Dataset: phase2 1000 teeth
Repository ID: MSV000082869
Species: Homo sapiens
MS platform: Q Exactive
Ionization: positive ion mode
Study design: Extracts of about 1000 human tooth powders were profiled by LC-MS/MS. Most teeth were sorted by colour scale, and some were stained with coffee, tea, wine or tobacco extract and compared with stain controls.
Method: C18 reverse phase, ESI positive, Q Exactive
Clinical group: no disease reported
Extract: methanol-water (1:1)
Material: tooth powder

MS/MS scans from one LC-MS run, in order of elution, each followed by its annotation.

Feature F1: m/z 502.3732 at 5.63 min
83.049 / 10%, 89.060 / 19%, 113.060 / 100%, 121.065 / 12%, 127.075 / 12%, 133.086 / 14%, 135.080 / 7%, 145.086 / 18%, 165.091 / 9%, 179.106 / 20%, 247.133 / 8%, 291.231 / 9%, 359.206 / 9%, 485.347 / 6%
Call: Composition C27H52NO7+; not identified further. Estimated probability 0.99.
Peaks: 485.347 = C27H49O7+ loss of NH3; 359.206 = C18H31O7+; 247.133 = C15H19O3+; 179.106 = C11H15O2+; 165.091 = C10H13O2+; 145.086 = C7H13O3+; 135.080 = C9H11O+; 127.075 = C7H11O2+; 121.065 = C8H9O+; 113.060 = C6H9O2+; 83.049 = C5H7O+

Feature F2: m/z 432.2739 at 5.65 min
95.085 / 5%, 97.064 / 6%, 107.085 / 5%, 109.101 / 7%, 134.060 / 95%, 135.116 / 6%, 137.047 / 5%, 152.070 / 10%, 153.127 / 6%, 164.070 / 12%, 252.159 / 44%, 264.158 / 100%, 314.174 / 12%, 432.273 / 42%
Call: Composition C25H38NO5+; not identified further. Estimated probability 0.97.
Peaks: 432.273 = C25H38NO5+ precursor; 314.174 = C19H24NO3+; 264.158 = C15H22NO3+; 252.159 = C14H22NO3+; 164.070 = C9H10NO2+; 153.127 = C10H17O+; 152.070 = C8H10NO2+; 135.116 = C10H15+; 134.060 = C8H8NO+; 109.101 = C8H13+; 107.085 = C8H11+; 97.064 = C6H9O+; 95.085 = C7H11+

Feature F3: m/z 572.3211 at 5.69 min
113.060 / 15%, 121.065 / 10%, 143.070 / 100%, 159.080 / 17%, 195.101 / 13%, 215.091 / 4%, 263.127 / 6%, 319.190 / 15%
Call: Ion C32H46NO8+, likely [M+NH4]+ of C32H42O8; structure open. Estimated probability 0.99.
Peaks: 319.190 = C19H27O4+; 263.127 = C15H19O4+; 215.091 = C10H15O5+; 195.101 = C11H15O3+; 159.080 = C11H11O+; 143.070 = C7H11O3+; 121.065 = C8H9O+; 113.060 = C6H9O2+

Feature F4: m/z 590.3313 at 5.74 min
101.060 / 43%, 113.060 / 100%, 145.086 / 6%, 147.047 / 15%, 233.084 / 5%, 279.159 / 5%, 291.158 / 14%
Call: Ion C32H48NO9+, likely [M+NH4]+ of C32H44O9; structure open. Estimated probability 0.97.
Peaks: 291.158 = C17H23O4+; 279.159 = C16H23O4+; 145.086 = C7H13O3+; 113.060 = C6H9O2+; 101.060 = C5H9O2+

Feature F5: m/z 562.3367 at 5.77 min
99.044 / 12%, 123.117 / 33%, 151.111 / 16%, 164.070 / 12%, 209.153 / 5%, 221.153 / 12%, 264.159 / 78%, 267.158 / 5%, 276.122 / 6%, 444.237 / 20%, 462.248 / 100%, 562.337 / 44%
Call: Composition C31H48NO8+; not identified further. Estimated probability 0.90.
Peaks: 562.337 = C31H48NO8+ precursor; 462.248 = C25H36NO7+; 444.237 = C25H34NO6+; 276.122 = C15H18NO4+; 267.158 = C15H23O4+; 264.159 = C15H22NO3+; 221.153 = C14H21O2+; 209.153 = C13H21O2+; 164.070 = C9H10NO2+; 151.111 = C10H15O+; 123.117 = C9H15+; 99.044 = C5H7O2+

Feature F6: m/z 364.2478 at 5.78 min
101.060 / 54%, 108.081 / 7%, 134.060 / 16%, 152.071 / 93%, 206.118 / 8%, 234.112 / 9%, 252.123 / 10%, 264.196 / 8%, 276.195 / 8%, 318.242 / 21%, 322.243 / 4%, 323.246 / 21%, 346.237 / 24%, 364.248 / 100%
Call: Ion C21H34NO4+, likely [M+H]+ of C21H33NO4; structure open. Class: Benzene and substituted derivatives. Estimated probability 0.92.
Peaks: 364.248 = C21H34NO4+ precursor; 346.237 = C21H32NO3+ loss of H2O; 323.246 = C19H33NO3+•; 318.242 = C20H32NO2+ loss of CH2O2; 276.195 = C17H26NO2+ loss of C4H8O2; 264.196 = C16H26NO2+; 252.123 = C13H18NO4+; 234.112 = C13H16NO3+; 206.118 = C12H16NO2+; 152.071 = C8H10NO2+; 134.060 = C8H8NO+; 108.081 = C7H10N+; 101.060 = C5H9O2+

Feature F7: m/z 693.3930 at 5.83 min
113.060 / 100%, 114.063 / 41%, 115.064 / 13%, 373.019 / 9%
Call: Not annotated.

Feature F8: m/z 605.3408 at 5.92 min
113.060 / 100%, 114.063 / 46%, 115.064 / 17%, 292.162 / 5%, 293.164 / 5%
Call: No annotation.

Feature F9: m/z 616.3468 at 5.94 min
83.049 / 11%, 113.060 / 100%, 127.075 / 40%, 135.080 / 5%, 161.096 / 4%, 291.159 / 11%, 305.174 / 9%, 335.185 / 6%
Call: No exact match. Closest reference: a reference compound, C=C(C)C(=O)OCCOCCOCCOc1ccc(C(C)(C)c2ccc(OCCOCCOCCOC(=O)C(=C)C)cc2)cc1 ([M+NH4]+ 646.3586), shifted by -30.0106 (-CH2O). (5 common, 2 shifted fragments) That gives C34H46O9 ([M+NH4]+). The formula is firmer than the structure.
Peaks: 335.185 = C19H27O5+; 305.174 = C18H25O4+; 291.159 = C17H23O4+; 161.096 = C11H13O+; 135.080 = C9H11O+; 127.075 = C7H11O2+; 113.060 = C6H9O2+; 83.049 = C5H7O+

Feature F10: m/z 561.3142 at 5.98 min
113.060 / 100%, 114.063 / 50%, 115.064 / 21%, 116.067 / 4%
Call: Unknown.

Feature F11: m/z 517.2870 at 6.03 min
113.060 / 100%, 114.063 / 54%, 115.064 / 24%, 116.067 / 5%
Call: Not annotated.

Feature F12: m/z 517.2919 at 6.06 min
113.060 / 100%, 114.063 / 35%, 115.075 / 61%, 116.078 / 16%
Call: Unknown.

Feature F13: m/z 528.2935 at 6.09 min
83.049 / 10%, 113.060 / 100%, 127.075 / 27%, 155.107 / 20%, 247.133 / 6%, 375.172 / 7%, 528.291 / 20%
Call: Ion C30H42NO7+, likely [M+NH4]+ of C30H38O7; structure open. Estimated probability 0.97.
Peaks: 528.291 = C30H42NO7+ precursor; 247.133 = C15H19O3+; 155.107 = C9H15O2+; 127.075 = C7H11O2+; 113.060 = C6H9O2+; 83.049 = C5H7O+

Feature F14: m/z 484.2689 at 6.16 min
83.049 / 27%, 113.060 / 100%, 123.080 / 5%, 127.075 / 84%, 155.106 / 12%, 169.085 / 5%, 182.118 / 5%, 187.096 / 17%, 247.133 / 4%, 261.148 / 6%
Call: Ion C28H38NO6+, likely [M+NH4]+ of C28H34O6; structure open. Estimated probability 0.97.
Peaks: 261.148 = C16H21O3+; 247.133 = C15H19O3+; 187.096 = C9H15O4+; 182.118 = C10H16NO2+; 169.085 = C9H13O3+; 155.106 = C9H15O2+; 127.075 = C7H11O2+; 123.080 = C8H11O+; 113.060 = C6H9O2+; 83.049 = C5H7O+
Possible structures for C28H34O6 [M+NH4]+ (probability): C=C(C)C(=O)OCCOc1ccc(C(C)(C)c2ccc(OCCOC(=O)C(C)=CC)cc2)cc1 (in silico), p=0.19; not listed, p=0.81

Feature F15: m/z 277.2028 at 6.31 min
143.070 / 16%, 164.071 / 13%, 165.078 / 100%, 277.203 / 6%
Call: No annotation.

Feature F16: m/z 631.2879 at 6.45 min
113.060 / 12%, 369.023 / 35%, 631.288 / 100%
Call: Not annotated.

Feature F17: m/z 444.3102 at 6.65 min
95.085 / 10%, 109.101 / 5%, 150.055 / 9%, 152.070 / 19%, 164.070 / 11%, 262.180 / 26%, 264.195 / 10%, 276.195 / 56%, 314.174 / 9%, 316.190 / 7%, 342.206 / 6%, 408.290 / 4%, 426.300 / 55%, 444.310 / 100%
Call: Composition C27H42NO4+; not identified further. Estimated probability 1.00.
Peaks: 444.310 = C27H42NO4+ precursor; 426.300 = C27H40NO3+ loss of H2O; 408.290 = C27H38NO2+ loss of 2 H2O; 342.206 = C21H28NO3+; 316.190 = C19H26NO3+; 314.174 = C19H24NO3+; 276.195 = C17H26NO2+; 264.195 = C16H26NO2+; 262.180 = C16H24NO2+; 164.070 = C9H10NO2+; 152.070 = C8H10NO2+; 150.055 = C8H8NO2+; 109.101 = C8H13+; 95.085 = C7H11+

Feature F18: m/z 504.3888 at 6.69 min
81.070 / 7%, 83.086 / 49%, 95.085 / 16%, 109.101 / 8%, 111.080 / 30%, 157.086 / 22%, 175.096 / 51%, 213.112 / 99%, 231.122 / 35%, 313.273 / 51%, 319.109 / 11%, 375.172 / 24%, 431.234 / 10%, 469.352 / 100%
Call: Ion C27H54NO7+, likely [M+NH4]+ of C27H50O7; structure open. Estimated probability 0.99.
Peaks: 469.352 = C27H49O6+ loss of H2O + NH3; 313.273 = C19H37O3+; 231.122 = C11H19O5+; 213.112 = C11H17O4+; 175.096 = C8H15O4+; 157.086 = C8H13O3+; 111.080 = C7H11O+; 109.101 = C8H13+; 95.085 = C7H11+; 83.086 = C6H11+; 81.070 = C6H9+

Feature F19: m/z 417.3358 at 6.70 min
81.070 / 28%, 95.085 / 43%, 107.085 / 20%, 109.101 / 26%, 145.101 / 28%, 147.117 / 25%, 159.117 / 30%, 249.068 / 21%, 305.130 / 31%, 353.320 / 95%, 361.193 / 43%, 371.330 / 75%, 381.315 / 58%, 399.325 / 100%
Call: Ion C27H45O3+, likely [M+H]+ of C27H44O3; structure open. Class: Steroids and steroid derivatives. Estimated probability 0.88.
Peaks: 399.325 = C27H43O2+ loss of H2O; 381.315 = C27H41O+ loss of 2 H2O; 371.330 = C26H43O+ loss of CH2O2; 353.320 = C26H41+ loss of CH2O2 + H2O; 159.117 = C12H15+; 147.117 = C11H15+; 145.101 = C11H13+; 109.101 = C8H13+; 107.085 = C8H11+; 95.085 = C7H11+; 81.070 = C6H9+

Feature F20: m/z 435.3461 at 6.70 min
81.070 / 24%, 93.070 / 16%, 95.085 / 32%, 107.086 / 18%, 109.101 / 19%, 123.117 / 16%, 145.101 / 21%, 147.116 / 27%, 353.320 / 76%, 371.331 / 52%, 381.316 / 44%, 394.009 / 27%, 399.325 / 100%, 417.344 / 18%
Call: Ion C27H47O4+, likely [M+H]+ of C27H46O4; structure open. Estimated probability 0.93.
Peaks: 399.325 = C27H43O2+ loss of 2 H2O; 381.316 = C27H41O+ loss of 3 H2O; 371.331 = C26H43O+ loss of CH2O2 + H2O; 353.320 = C26H41+ loss of CH6O4; 147.116 = C11H15+; 145.101 = C11H13+; 123.117 = C9H15+; 109.101 = C8H13+; 107.086 = C8H11+; 95.085 = C7H11+; 93.070 = C7H9+; 81.070 = C6H9+

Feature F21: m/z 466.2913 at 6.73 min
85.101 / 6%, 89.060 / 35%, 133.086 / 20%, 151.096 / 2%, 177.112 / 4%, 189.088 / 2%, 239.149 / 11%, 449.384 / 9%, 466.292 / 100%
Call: Composition C27H41NNaO4+; not identified further. Another ion of the same compound would help confirm this. Estimated probability 0.95.
Peaks: 466.292 = C27H41NNaO4+ precursor; 189.088 = C10H14NaO2+; 151.096 = C6H15O4+; 85.101 = C6H13+

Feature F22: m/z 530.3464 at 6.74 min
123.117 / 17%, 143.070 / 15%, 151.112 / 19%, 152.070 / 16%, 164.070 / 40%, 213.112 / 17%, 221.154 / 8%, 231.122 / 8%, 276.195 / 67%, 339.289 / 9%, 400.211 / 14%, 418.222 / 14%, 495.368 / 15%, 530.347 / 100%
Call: Composition C31H48NO6+; not identified further. Estimated probability 0.94.
Peaks: 530.347 = C31H48NO6+ precursor; 418.222 = C23H32NO6+; 400.211 = C23H30NO5+; 339.289 = C21H39O3+; 276.195 = C17H26NO2+; 231.122 = C11H19O5+; 221.154 = C14H21O2+; 213.112 = C11H17O4+; 164.070 = C9H10NO2+; 152.070 = C8H10NO2+; 151.112 = C10H15O+; 143.070 = C7H11O3+; 123.117 = C9H15+

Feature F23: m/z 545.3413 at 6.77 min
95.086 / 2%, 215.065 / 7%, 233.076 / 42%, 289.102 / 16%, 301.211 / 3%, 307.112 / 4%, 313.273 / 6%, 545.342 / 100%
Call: Not annotated.

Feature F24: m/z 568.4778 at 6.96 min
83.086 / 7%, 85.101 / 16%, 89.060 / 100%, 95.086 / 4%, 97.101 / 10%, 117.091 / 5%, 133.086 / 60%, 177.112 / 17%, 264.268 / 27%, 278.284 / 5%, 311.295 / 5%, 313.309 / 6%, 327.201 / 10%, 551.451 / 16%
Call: Composition C30H66NO8+; not identified further. Estimated probability 1.00.
Peaks: 551.451 = C30H63O8+ loss of NH3; 327.201 = C14H31O8+; 311.295 = C20H39O2+; 278.284 = C19H36N+; 264.268 = C18H34N+; 117.091 = C6H13O2+; 97.101 = C7H13+; 95.086 = C7H11+; 85.101 = C6H13+; 83.086 = C6H11+

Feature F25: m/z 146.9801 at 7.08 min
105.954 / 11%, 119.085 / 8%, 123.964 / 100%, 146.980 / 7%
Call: Unassigned.

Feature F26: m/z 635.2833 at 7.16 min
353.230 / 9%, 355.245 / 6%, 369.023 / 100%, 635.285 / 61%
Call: Unassigned.

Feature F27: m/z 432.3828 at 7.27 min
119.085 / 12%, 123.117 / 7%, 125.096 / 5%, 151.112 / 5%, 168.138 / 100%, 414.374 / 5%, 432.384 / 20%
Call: Composition C28H50NO2+; not identified further. Estimated probability 0.99.
Peaks: 432.384 = C28H50NO2+ precursor; 414.374 = C28H48NO+ loss of H2O; 168.138 = C10H18NO+; 151.112 = C10H15O+; 125.096 = C8H13O+; 123.117 = C9H15+; 119.085 = C9H11+

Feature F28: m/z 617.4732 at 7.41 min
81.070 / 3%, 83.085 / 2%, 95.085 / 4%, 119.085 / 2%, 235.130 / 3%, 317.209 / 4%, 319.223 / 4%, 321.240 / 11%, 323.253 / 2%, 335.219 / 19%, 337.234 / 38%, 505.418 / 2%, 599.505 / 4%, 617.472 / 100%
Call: Ion C36H66NaO6+, likely [M+Na]+ of C36H66O6; structure open. Estimated probability 0.92.
Peaks: 617.472 = C36H66NaO6+ precursor; 337.234 = C18H34NaO4+; 335.219 = C18H32NaO4+; 321.240 = C18H34NaO3+; 319.223 = C18H32NaO3+; 317.209 = C18H30NaO3+; 235.130 = C12H20NaO3+; 119.085 = C9H11+; 95.085 = C7H11+; 83.085 = C6H11+; 81.070 = C6H9+

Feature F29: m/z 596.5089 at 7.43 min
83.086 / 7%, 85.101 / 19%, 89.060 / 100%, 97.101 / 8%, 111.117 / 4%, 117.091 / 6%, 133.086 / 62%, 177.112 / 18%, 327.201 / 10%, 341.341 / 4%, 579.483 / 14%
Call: Ion C32H70NO8+, likely [M+NH4]+ of C32H66O8; structure open. Class: Organooxygen compounds. Estimated probability 0.96.
Peaks: 579.483 = C32H67O8+ loss of NH3; 327.201 = C14H31O8+; 117.091 = C6H13O2+; 111.117 = C8H15+; 97.101 = C7H13+; 85.101 = C6H13+; 83.086 = C6H11+
Possible structures for C32H66O8 [M+NH4]+ (probability): CCCCCCCCCCCCCCCCCCOCCOCCOCCOCCOCCOCCOCCO, p=0.51; not listed, p=0.49

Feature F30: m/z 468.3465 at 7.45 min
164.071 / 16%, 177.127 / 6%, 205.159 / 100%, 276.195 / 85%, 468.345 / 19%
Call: Ion C30H46NO3+, likely [M+H]+ of C30H45NO3; structure open. Class: Benzene and substituted derivatives. Estimated probability 0.94.
Peaks: 468.345 = C30H46NO3+ precursor; 276.195 = C17H26NO2+; 205.159 = C14H21O+; 177.127 = C12H17O+; 164.071 = C9H10NO2+

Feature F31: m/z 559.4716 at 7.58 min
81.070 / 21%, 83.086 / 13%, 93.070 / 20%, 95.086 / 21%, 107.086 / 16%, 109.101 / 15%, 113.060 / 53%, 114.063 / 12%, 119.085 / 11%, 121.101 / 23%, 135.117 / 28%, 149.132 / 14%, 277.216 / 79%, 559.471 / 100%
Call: Composition C36H63O4+; not identified further. Class: Fatty Acyls. Estimated probability 0.98.
Peaks: 559.471 = C36H63O4+ precursor; 277.216 = C18H29O2+; 149.132 = C11H17+; 135.117 = C10H15+; 121.101 = C9H13+; 119.085 = C9H11+; 113.060 = C6H9O2+; 109.101 = C8H13+; 107.086 = C8H11+; 95.086 = C7H11+; 93.070 = C7H9+; 83.086 = C6H11+; 81.070 = C6H9+

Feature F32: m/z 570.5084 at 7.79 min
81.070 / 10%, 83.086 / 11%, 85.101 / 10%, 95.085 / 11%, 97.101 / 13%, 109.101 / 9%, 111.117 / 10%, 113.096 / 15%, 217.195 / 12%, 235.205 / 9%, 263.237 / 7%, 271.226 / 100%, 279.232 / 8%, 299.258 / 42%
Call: Ion C34H68NO5+, likely [M+NH4]+ of C34H64O5; structure open. Estimated probability 0.99.
Peaks: 299.258 = C18H35O3+; 279.232 = C18H31O2+; 271.226 = C16H31O3+; 263.237 = C18H31O+; 235.205 = C16H27O+; 217.195 = C16H25+; 113.096 = C7H13O+; 111.117 = C8H15+; 109.101 = C8H13+; 97.101 = C7H13+; 95.085 = C7H11+; 85.101 = C6H13+; 83.086 = C6H11+; 81.070 = C6H9+

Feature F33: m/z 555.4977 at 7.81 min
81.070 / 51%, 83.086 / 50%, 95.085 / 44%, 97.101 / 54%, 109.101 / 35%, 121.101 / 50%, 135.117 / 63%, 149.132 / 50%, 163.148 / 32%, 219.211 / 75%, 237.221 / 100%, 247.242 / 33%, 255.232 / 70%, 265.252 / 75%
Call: Ion C34H67O5+, likely [M+H]+ of C34H66O5; structure open. Estimated probability 0.96.
Peaks: 265.252 = C18H33O+; 255.232 = C16H31O2+; 247.242 = C18H31+; 237.221 = C16H29O+; 219.211 = C16H27+; 163.148 = C12H19+; 149.132 = C11H17+; 135.117 = C10H15+; 121.101 = C9H13+; 109.101 = C8H13+; 97.101 = C7H13+; 95.085 = C7H11+; 83.086 = C6H11+; 81.070 = C6H9+

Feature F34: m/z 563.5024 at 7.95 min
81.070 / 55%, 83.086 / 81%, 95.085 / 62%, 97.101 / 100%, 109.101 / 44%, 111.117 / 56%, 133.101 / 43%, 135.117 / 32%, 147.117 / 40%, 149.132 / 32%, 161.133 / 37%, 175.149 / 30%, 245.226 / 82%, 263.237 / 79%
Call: Composition C36H67O4+; not identified further. Class: Fatty Acyls. Estimated probability 1.00.
Peaks: 263.237 = C18H31O+; 245.226 = C18H29+; 175.149 = C13H19+; 161.133 = C12H17+; 149.132 = C11H17+; 147.117 = C11H15+; 135.117 = C10H15+; 133.101 = C10H13+; 111.117 = C8H15+; 109.101 = C8H13+; 97.101 = C7H13+; 95.085 = C7H11+; 83.086 = C6H11+; 81.070 = C6H9+

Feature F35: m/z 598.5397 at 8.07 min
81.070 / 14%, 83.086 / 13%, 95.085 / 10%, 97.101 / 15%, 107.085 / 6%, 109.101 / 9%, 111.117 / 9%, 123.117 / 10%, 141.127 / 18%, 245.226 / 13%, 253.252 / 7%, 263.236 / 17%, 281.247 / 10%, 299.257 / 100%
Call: Ion C36H72NO5+, likely [M+NH4]+ of C36H68O5; structure open. Estimated probability 0.89.
Peaks: 299.257 = C18H35O3+; 281.247 = C18H33O2+; 263.236 = C18H31O+; 253.252 = C17H33O+; 245.226 = C18H29+; 141.127 = C9H17O+; 123.117 = C9H15+; 111.117 = C8H15+; 109.101 = C8H13+; 107.085 = C8H11+; 97.101 = C7H13+; 95.085 = C7H11+; 83.086 = C6H11+; 81.070 = C6H9+
